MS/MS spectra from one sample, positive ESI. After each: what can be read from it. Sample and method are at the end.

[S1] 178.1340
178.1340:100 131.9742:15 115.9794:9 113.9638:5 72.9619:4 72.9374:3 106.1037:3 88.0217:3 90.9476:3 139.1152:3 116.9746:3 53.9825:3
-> No confident match or formula. Eluted at 73 s.

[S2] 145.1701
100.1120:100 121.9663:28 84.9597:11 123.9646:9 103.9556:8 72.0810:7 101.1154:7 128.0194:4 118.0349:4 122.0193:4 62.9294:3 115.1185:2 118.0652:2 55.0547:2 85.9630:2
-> Ion C8H21N2+, likely [M+H]+ of C8H20N2; structure open. Likely class: Organonitrogen compounds. Eluted at 163 s.
Fragment ions: 72.0810 C4H10N+ loss of C4H11N; 100.1120 C6H14N+ loss of C2H7N
Ranked candidates for C8H20N2 [M+H]+: N,N'-diethylbutane-1,4-diamine, CCNCCCCNCC (27%); something else (73%)

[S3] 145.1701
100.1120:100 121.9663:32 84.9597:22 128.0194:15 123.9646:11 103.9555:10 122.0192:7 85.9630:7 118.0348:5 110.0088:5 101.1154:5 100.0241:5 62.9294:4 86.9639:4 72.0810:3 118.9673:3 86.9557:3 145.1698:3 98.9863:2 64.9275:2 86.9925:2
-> Ion C8H21N2+, likely [M+H]+ of C8H20N2; structure open. Likely class: Organonitrogen compounds. Eluted at 89 s.
Fragment ions: 100.1120 C6H14N+ loss of C2H7N; 145.1698 C8H21N2+ precursor
Ranked candidates for C8H20N2 [M+H]+: N,N'-diethylbutane-1,4-diamine, CCNCCCCNCC (27%); something else (73%)

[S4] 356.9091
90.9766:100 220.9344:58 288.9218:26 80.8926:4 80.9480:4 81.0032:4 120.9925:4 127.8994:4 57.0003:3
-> Unassigned. Eluted at 186 s.

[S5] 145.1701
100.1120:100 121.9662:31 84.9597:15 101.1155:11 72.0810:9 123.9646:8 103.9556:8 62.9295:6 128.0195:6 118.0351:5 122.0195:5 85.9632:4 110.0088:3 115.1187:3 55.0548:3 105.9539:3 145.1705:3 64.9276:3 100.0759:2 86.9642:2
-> Ion C8H21N2+, likely [M+H]+ of C8H20N2; structure open. Likely class: Organonitrogen compounds. Eluted at 151 s.
Fragment ions: 72.0810 C4H10N+ loss of C4H11N; 100.1120 C6H14N+ loss of C2H7N; 145.1705 C8H21N2+ precursor
Ranked candidates for C8H20N2 [M+H]+: N,N'-diethylbutane-1,4-diamine, CCNCCCCNCC (27%); something else (73%)

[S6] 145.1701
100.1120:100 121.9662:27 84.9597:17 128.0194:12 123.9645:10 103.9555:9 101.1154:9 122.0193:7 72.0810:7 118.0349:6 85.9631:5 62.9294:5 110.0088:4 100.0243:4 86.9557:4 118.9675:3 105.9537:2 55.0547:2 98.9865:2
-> Ion C8H21N2+, likely [M+H]+ of C8H20N2; structure open. Likely class: Organonitrogen compounds. Eluted at 79 s.
Fragment ions: 72.0810 C4H10N+ loss of C4H11N; 100.1120 C6H14N+ loss of C2H7N
Ranked candidates for C8H20N2 [M+H]+: N,N'-diethylbutane-1,4-diamine, CCNCCCCNCC (27%); something else (73%)

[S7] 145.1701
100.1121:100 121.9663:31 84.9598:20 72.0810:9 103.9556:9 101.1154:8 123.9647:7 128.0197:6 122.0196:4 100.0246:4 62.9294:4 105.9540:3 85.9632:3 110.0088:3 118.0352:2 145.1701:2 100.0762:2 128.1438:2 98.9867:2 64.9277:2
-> Ion C8H21N2+, likely [M+H]+ of C8H20N2; structure open. Likely class: Organonitrogen compounds. Eluted at 141 s.
Fragment ions: 72.0810 C4H10N+ loss of C4H11N; 100.1121 C6H14N+ loss of C2H7N; 145.1701 C8H21N2+ precursor
Ranked candidates for C8H20N2 [M+H]+: N,N'-diethylbutane-1,4-diamine, CCNCCCCNCC (27%); something else (73%)

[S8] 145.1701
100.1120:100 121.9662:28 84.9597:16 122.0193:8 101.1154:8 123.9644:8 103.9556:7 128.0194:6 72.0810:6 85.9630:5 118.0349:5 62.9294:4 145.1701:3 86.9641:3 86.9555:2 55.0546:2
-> Ion C8H21N2+, likely [M+H]+ of C8H20N2; structure open. Likely class: Organonitrogen compounds. Eluted at 130 s.
Fragment ions: 72.0810 C4H10N+ loss of C4H11N; 100.1120 C6H14N+ loss of C2H7N; 145.1701 C8H21N2+ precursor
Ranked candidates for C8H20N2 [M+H]+: N,N'-diethylbutane-1,4-diamine, CCNCCCCNCC (27%); something else (73%)

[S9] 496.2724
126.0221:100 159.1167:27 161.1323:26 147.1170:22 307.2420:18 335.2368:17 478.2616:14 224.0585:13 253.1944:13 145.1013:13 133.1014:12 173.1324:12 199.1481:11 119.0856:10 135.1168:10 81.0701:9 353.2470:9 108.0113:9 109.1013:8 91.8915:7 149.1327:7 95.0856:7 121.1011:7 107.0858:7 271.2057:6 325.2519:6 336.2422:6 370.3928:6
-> Ion formula C26H42NO6S+; adduct and structure open. Likely class: Steroids and steroid derivatives. Possibly formed in the source. Eluted at 188 s.
Fragment ions: 81.0701 C6H9+; 95.0856 C7H11+; 107.0858 C8H11+; 108.0113 C2H6NO2S+; 109.1013 C8H13+; 119.0856 C9H11+; 121.1011 C9H13+; 126.0221 C2H8NO3S+; 133.1014 C10H13+; 135.1168 C10H15+; 145.1013 C11H13+; 147.1170 C11H15+; 149.1327 C11H17+; 159.1167 C12H15+; 161.1323 C12H17+; 173.1324 C13H17+; 199.1481 C15H19+; 224.0585 C7H14NO5S+; 253.1944 C19H25+; 271.2057 C19H27O+; 307.2420 C23H31+; 325.2519 C23H33O+; 335.2368 C24H31O+; 353.2470 C24H33O2+; 478.2616 C26H40NO5S+ loss of H2O

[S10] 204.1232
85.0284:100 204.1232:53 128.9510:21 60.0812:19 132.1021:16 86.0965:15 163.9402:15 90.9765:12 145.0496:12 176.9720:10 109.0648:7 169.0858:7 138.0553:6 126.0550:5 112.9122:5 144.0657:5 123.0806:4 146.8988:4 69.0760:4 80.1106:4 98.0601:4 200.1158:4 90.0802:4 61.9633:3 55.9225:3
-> Ion formula C9H18NO4+; adduct and structure open. Eluted at 36 s.
Fragment ions: 60.0812 C3H10N+; 85.0284 C4H5O2+; 86.0965 C5H12N+; 109.0648 C7H9O+ loss of C2H9NO3; 123.0806 C8H11O+ loss of CH7NO3; 126.0550 C6H8NO2+ loss of C3H10O2; 132.1021 C6H14NO2+ loss of C3H4O2; 138.0553 C7H8NO2+ loss of C2H10O2; 144.0657 C6H10NO3+ loss of C3H8O; 145.0496 C6H9O4+ loss of C3H9N; 169.0858 C9H13O3+ loss of H2O + NH3; 204.1232 C9H18NO4+ precursor
Ranked candidates for C9H18NO4 [M]+: Acetylcarnitine, CC(=O)OC(CC(=O)O)C[N+](C)(C)C (37%); something else (63%)

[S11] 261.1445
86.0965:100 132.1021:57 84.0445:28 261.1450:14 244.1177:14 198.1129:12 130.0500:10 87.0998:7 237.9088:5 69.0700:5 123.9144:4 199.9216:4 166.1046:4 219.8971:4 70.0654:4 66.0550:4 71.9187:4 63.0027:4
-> [M+H]+ of gamma-Glutamylleucine (C11H20N2O5); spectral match. CC(C)CC(NC(=O)CCC(N)C(=O)O)C(=O)O Regioisomers cannot be ruled out by MS2. (Carboxylic acids and derivatives). Eluted at 58 s.
Fragment ions: 84.0445 C4H6NO+; 86.0965 C5H12N+; 130.0500 C5H8NO3+; 132.1021 C6H14NO2+; 198.1129 C10H16NO3+ loss of CH5NO2; 244.1177 C11H18NO5+ loss of NH3; 261.1450 C11H21N2O5+ precursor

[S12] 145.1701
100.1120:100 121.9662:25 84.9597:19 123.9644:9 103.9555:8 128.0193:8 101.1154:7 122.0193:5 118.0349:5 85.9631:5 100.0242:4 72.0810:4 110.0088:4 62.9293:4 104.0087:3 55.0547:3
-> Ion C8H21N2+, likely [M+H]+ of C8H20N2; structure open. Likely class: Organonitrogen compounds. Eluted at 120 s.
Fragment ions: 100.1120 C6H14N+ loss of C2H7N
Ranked candidates for C8H20N2 [M+H]+: N,N'-diethylbutane-1,4-diamine, CCNCCCCNCC (27%); something else (73%)

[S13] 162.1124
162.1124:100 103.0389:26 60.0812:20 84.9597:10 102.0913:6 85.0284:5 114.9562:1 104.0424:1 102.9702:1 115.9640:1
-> Ion formula C7H16NO3+; adduct and structure open. Eluted at 26 s.
Fragment ions: 60.0812 C3H10N+; 85.0284 C4H5O2+ loss of C3H11NO; 102.0913 C5H12NO+ loss of C2H4O2; 103.0389 C4H7O3+ loss of C3H9N; 162.1124 C7H16NO3+ precursor

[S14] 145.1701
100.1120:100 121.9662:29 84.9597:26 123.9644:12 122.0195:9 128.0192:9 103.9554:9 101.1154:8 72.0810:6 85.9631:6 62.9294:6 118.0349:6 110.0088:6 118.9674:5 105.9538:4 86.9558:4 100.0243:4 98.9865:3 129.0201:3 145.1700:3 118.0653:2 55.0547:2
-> Ion C8H21N2+, likely [M+H]+ of C8H20N2; structure open. Likely class: Organonitrogen compounds. Eluted at 99 s.
Fragment ions: 72.0810 C4H10N+ loss of C4H11N; 100.1120 C6H14N+ loss of C2H7N; 145.1700 C8H21N2+ precursor
Ranked candidates for C8H20N2 [M+H]+: N,N'-diethylbutane-1,4-diamine, CCNCCCCNCC (27%); something else (73%)

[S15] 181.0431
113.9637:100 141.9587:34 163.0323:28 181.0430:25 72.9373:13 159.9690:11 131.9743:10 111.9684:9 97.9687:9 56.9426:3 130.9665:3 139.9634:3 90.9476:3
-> Not annotated. Eluted at 129 s.

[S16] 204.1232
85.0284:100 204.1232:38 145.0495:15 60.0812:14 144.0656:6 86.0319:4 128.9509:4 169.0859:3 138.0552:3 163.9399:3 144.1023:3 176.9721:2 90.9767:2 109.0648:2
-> Putatively Acetylcarnitine (C9H18NO4, [M]+): CC(=O)OC(CC(=O)O)C[N+](C)(C)C. Class: Lipids and lipid-like molecules / Fatty Acyls. Eluted at 26 s.
Fragment ions: 60.0812 C3H10N+ protonated trimethylamine; 85.0284 C4H5O2+ acylcarnitine marker; 144.1023 C7H14NO2+ loss of C2H4O2; 145.0495 C6H9O4+ from *CC(CC(=O)O)OC(C)=O; 204.1232 C9H18NO4+ precursor

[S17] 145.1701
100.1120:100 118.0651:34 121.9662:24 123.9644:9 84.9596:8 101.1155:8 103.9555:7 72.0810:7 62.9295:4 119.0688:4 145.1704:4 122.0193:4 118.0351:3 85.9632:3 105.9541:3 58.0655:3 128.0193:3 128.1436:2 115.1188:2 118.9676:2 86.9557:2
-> Ion C8H21N2+, likely [M+H]+ of C8H20N2; structure open. Likely class: Organonitrogen compounds. Eluted at 175 s.
Fragment ions: 72.0810 C4H10N+ loss of C4H11N; 100.1120 C6H14N+ loss of C2H7N; 145.1704 C8H21N2+ precursor
Ranked candidates for C8H20N2 [M+H]+: N,N'-diethylbutane-1,4-diamine, CCNCCCCNCC (27%); something else (73%)

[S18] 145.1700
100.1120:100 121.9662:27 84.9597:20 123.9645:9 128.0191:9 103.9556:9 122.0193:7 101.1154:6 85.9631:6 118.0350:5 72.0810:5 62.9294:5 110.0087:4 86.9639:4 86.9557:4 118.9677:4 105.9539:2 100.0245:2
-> Ion C8H21N2+, likely [M+H]+ of C8H20N2; structure open. Likely class: Organonitrogen compounds. Eluted at 110 s.
Fragment ions: 72.0810 C4H10N+ loss of C4H11N; 100.1120 C6H14N+ loss of C2H7N
Ranked candidates for C8H20N2 [M+H]+: N,N'-diethylbutane-1,4-diamine, CCNCCCCNCC (27%); something else (73%)

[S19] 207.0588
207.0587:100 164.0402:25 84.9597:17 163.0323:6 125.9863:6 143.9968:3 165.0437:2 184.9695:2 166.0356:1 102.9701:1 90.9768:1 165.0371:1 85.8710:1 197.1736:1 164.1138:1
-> Not annotated. Eluted at 119 s.

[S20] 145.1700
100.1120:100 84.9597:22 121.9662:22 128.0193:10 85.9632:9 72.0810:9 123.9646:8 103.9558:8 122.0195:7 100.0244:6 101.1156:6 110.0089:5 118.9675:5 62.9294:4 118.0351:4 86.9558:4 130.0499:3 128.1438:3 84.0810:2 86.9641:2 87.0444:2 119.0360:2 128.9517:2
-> Ion C8H21N2+, likely [M+H]+ of C8H20N2; structure open. Likely class: Organonitrogen compounds. Eluted at 36 s.
Fragment ions: 72.0810 C4H10N+ loss of C4H11N; 100.1120 C6H14N+ loss of C2H7N
Ranked candidates for C8H20N2 [M+H]+: N,N'-diethylbutane-1,4-diamine, CCNCCCCNCC (27%); something else (73%)

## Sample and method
Sample origin: Mus sp.
MS platform: Q Exactive
Material: small intestine lumen contents
Study: Mice GI lumen contents
Keywords: Metabolomics, Mice, Mice GI contents
